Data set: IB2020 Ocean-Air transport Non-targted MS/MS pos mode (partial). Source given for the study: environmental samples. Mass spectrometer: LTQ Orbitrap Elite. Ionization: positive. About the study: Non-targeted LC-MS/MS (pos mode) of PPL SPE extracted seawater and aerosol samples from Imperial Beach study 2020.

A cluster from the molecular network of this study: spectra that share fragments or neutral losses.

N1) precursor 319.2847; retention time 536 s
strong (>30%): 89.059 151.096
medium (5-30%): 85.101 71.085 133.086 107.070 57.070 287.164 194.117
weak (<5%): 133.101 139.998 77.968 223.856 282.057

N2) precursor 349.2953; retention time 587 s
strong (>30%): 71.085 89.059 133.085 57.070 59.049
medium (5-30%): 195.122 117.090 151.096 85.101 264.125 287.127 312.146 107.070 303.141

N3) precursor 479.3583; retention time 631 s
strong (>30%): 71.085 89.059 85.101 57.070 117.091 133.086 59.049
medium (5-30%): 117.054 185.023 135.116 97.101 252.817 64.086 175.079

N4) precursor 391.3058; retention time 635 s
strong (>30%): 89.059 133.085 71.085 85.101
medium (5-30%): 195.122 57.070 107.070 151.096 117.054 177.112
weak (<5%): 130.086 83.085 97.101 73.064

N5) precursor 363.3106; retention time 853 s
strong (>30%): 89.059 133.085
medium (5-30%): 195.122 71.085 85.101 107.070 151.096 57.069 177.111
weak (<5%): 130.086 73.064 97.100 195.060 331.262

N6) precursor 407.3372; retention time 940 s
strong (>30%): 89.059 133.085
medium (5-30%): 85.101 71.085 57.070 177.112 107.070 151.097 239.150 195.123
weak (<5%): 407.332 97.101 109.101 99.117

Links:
N4 = N5 +CO (27.995)
N5 = N2 +CH2 (14.015)
N5 = N1 +C2H4O (44.026)
N6 = N4 +CH4 (16.031)
N3 = N4 +C4H8O2 (88.052)

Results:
N5: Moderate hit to 3,6,9,12-Tetraoxatetracosan-1-ol, CCCCCCCCCCCCOCCOCCOCCOCCO; C20H42O5 as [M+H]+. The formula is firmer than the structure. Chain, branch and double-bond positions are not determined.
N4: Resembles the [M+H]+ spectrum of Laureth-5 (CCCCCCCCCCCCOCCOCCOCCOCCOCCO, m/z 407.3367); the precursor differs by -CH4. Formula C21H42O6, [M+H]+. The link is tentative.
N2: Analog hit: 3,6,9,12-Tetraoxatetracosan-1-ol | CCCCCCCCCCCCOCCOCCOCCOCCO | [M+H]+ | delta -14.0157 | -CH2. So [M+H]+ of C19H40O5. The formula is firmer than the structure.
N1: Level 2: Triethylene Glycol Monododecyl Ether | C18H38O4 | [M+H]+ | CCCCCCCCCCCCOCCOCCOCCO Branching and double-bond position are not determined by this spectrum.
N6: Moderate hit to Laureth-5, CCCCCCCCCCCCOCCOCCOCCOCCOCCO; C22H46O6 as [M+H]+. The formula is firmer than the structure. The spectrum does not place double bonds or branches.
N3: Best ion formula, uncertain: C25H51O8+. This ion alone may not settle the call.
